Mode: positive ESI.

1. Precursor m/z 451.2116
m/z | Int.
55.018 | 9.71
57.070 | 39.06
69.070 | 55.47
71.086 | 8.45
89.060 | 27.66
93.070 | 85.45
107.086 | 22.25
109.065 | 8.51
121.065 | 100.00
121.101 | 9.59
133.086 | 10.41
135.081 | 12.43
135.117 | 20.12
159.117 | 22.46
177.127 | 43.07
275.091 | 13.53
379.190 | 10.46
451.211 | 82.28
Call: Ion formula C27H31O6+; adduct and structure open. (p = 0.93). Eluted at 6.6 min.
Peak formulas, by exact mass: 55.018: C3H3O+ | 57.070: C4H9+ | 69.070: C5H9+ | 71.086: C5H11+ | 93.070: C7H9+ | 107.086: C8H11+ | 109.065: C7H9O+ | 121.065: C8H9O+ | 121.101: C9H13+ | 135.081: C9H11O+ | 135.117: C10H15+ | 159.117: C12H15+ | 177.127: C12H17O+ | 275.091: C15H15O5+ | 379.190: C24H27O4+ | 451.211: C27H31O6+ precursor

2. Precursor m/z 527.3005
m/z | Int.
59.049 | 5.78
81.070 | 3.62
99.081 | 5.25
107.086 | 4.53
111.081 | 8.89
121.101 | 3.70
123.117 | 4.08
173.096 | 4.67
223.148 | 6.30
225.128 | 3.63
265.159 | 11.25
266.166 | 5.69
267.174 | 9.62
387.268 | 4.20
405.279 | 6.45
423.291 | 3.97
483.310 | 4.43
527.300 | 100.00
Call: Level 4: C31H43O7+. Eluted at 5.4 min.
Peak formulas, by exact mass: 59.049: C3H7O+ | 81.070: C6H9+ | 99.081: C6H11O+ | 107.086: C8H11+ | 111.081: C7H11O+ | 121.101: C9H13+ | 123.117: C9H15+ | 173.096: C12H13O+ | 223.148: C17H19+ | 225.128: C16H17O+ | 265.159: C19H21O+ | 266.166: C19H22O+• | 267.174: C19H23O+ | 387.268: C28H35O+ | 405.279: C28H37O2+ | 423.291: C28H39O3+ | 483.310: C30H43O5+ | 527.300: C31H43O7+ precursor

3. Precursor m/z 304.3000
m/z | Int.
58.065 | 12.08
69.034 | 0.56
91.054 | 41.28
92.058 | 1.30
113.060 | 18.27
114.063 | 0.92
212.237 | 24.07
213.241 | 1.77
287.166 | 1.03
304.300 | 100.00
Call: [M]+ of C21H38N: Benzododecinium, CCCCCCCCCCCC[N+](C)(C)Cc1ccccc1, or an isomer much like it. Class: Benzene and substituted derivatives. (p = 0.97). Eluted at 6.4 min.
Structure candidates for C21H38N [M]+, most likely first: Benzododecinium, CCCCCCCCCCCC[N+](C)(C)Cc1ccccc1 0.97 | other 0.03
Peak formulas, by exact mass: 58.065: C3H8N+ | 91.054: C7H7+ | 212.237: C14H30N+ | 304.300: C21H38N+ precursor

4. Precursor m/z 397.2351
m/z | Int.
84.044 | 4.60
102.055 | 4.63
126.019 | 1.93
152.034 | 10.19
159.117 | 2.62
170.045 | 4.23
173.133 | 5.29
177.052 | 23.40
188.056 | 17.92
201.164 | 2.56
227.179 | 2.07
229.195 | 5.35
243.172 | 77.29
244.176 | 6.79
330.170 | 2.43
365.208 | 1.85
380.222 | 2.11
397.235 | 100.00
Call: Ion C23H34NaO4+, likely [M+Na]+ of C23H34O4; structure open. Class: Prenol lipids. (p = 0.98). Eluted at 6.4 min.
Peak formulas, by exact mass: 173.133: C13H17+ | 177.052: C8H10NaO3+ | 229.195: C17H25+ | 243.172: C15H24NaO+ | 397.235: C23H34NaO4+ precursor

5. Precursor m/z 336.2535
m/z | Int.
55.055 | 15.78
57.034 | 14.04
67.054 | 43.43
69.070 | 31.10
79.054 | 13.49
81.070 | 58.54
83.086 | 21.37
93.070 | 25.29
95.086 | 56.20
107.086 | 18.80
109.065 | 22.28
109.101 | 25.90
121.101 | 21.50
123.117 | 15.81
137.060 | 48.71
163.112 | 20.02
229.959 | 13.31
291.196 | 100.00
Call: Ion formula C20H34NO3+; adduct and structure open. (p = 1.00). Eluted at 6.2 min.
Peak formulas, by exact mass: 55.055: C4H7+ | 57.034: C3H5O+ | 67.054: C5H7+ | 69.070: C5H9+ | 79.054: C6H7+ | 81.070: C6H9+ | 83.086: C6H11+ | 93.070: C7H9+ | 95.086: C7H11+ | 107.086: C8H11+ | 109.065: C7H9O+ | 109.101: C8H13+ | 121.101: C9H13+ | 123.117: C9H15+ | 137.060: C8H9O2+ | 163.112: C11H15O+ | 291.196: C18H27O3+

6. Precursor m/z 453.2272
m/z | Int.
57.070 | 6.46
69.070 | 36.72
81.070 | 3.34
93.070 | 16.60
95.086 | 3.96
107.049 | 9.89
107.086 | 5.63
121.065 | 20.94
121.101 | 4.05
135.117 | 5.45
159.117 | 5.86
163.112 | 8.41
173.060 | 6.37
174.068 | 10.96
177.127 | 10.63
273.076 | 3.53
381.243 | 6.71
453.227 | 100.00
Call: Best ion formula, uncertain: C27H33O6+. (p = 0.82). Eluted at 6.2 min.
Peak formulas, by exact mass: 57.070: C4H9+ | 69.070: C5H9+ | 81.070: C6H9+ | 93.070: C7H9+ | 95.086: C7H11+ | 107.049: C7H7O+ | 107.086: C8H11+ | 121.065: C8H9O+ | 121.101: C9H13+ | 135.117: C10H15+ | 159.117: C12H15+ | 163.112: C11H15O+ | 173.060: C11H9O2+ | 174.068: C11H10O2+• | 177.127: C12H17O+ | 273.076: C15H13O5+ | 381.243: C25H33O3+ | 453.227: C27H33O6+ precursor

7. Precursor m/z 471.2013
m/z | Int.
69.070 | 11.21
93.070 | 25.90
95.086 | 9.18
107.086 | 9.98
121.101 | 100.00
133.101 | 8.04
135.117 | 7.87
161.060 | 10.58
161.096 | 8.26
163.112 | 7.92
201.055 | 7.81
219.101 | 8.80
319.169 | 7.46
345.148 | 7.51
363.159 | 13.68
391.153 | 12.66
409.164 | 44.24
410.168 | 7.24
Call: Ion formula C26H31O8+; adduct and structure open. (p = 0.93). Eluted at 5.8 min.
Peak formulas, by exact mass: 69.070: C5H9+ | 93.070: C7H9+ | 95.086: C7H11+ | 107.086: C8H11+ | 121.101: C9H13+ | 133.101: C10H13+ | 135.117: C10H15+ | 161.060: C10H9O2+ | 161.096: C11H13O+ | 163.112: C11H15O+ | 201.055: C12H9O3+ | 219.101: C13H15O3+ | 319.169: C22H23O2+ | 345.148: C23H21O3+ | 363.159: C23H23O4+ | 391.153: C24H23O5+ | 409.164: C24H25O6+

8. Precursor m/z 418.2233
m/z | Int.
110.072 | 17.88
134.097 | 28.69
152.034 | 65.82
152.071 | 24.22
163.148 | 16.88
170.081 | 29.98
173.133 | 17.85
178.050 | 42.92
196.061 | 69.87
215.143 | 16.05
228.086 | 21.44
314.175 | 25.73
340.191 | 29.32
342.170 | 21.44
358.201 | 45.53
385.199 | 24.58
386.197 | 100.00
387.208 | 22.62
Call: Ion formula C23H32NO6+; adduct and structure open. (p = 1.00). Eluted at 6.1 min.
Peak formulas, by exact mass: 134.097: C9H12N+ | 152.034: C7H6NO3+ | 152.071: C8H10NO2+ | 163.148: C12H19+ | 170.081: C8H12NO3+ | 173.133: C13H17+ | 178.050: C9H8NO3+ | 196.061: C9H10NO4+ | 215.143: C15H19O+ | 228.086: C10H14NO5+ | 314.175: C19H24NO3+ | 340.191: C21H26NO3+ | 342.170: C20H24NO4+ | 358.201: C21H28NO4+ | 386.197: C22H28NO5+

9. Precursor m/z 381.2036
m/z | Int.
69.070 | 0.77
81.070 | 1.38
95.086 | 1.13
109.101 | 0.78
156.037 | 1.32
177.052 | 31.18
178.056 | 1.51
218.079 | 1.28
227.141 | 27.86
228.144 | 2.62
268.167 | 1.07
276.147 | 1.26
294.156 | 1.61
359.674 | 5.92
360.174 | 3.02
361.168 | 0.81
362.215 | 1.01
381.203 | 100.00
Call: Ion C22H30NaO4+, likely [M+Na]+ of C22H30O4; structure open. (p = 0.96). Eluted at 6.1 min.
Peak formulas, by exact mass: 81.070: C6H9+ | 177.052: C8H10NaO3+ | 227.141: C14H20NaO+ | 381.203: C22H30NaO4+ precursor

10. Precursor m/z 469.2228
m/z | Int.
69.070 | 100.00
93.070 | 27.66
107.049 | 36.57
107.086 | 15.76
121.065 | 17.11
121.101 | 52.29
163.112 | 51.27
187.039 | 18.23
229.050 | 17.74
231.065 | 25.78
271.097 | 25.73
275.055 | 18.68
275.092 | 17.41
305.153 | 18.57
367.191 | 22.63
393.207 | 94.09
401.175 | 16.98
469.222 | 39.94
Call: Ion formula C27H33O7+; adduct and structure open. (p = 0.93). Eluted at 6.2 min.
Peak formulas, by exact mass: 69.070: C5H9+ | 93.070: C7H9+ | 107.049: C7H7O+ | 107.086: C8H11+ | 121.065: C8H9O+ | 121.101: C9H13+ | 163.112: C11H15O+ | 187.039: C11H7O3+ | 229.050: C13H9O4+ | 231.065: C13H11O4+ | 271.097: C16H15O4+ | 275.055: C14H11O6+ | 275.092: C15H15O5+ | 305.153: C21H21O2+ | 367.191: C23H27O4+ | 393.207: C25H29O4+ | 401.175: C26H25O4+ | 469.222: C27H33O7+ precursor

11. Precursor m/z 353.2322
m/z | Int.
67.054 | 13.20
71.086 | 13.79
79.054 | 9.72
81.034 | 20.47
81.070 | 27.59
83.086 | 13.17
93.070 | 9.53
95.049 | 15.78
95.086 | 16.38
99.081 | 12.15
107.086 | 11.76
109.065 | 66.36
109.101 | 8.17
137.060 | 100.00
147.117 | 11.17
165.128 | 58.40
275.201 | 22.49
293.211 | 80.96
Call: Best ion formula, uncertain: C20H33O5+. (p = 0.84). Eluted at 6.5 min.
Peak formulas, by exact mass: 67.054: C5H7+ | 71.086: C5H11+ | 79.054: C6H7+ | 81.034: C5H5O+ | 81.070: C6H9+ | 83.086: C6H11+ | 93.070: C7H9+ | 95.049: C6H7O+ | 95.086: C7H11+ | 99.081: C6H11O+ | 107.086: C8H11+ | 109.065: C7H9O+ | 109.101: C8H13+ | 137.060: C8H9O2+ | 147.117: C11H15+ | 165.128: C11H17O+ | 275.201: C18H27O2+ | 293.211: C18H29O3+

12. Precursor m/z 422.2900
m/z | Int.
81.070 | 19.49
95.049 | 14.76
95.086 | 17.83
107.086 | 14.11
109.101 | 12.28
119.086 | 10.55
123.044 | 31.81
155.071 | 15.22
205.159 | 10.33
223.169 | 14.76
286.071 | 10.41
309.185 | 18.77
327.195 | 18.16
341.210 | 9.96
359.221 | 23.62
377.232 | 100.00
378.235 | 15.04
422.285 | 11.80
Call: Ion formula C24H40NO5+; adduct and structure open. (p = 0.93). Eluted at 5.7 min.
Peak formulas, by exact mass: 81.070: C6H9+ | 95.049: C6H7O+ | 95.086: C7H11+ | 107.086: C8H11+ | 109.101: C8H13+ | 119.086: C9H11+ | 123.044: C7H7O2+ | 155.071: C8H11O3+ | 205.159: C14H21O+ | 223.169: C14H23O2+ | 309.185: C21H25O2+ | 327.195: C21H27O3+ | 341.210: C22H29O3+ | 359.221: C22H31O4+ | 377.232: C22H33O5+ | 422.285: C24H40NO5+ precursor

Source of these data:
Organism: Alternaria
Instrument: Q Exactive
Material: fungal culture extract
Method: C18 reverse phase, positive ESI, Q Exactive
Extract: ethyl acetate
Time: 3 weeks
Dataset: Chemical and Genetic Fungal Diversity
Tags: LCMS, ALTERNARIA
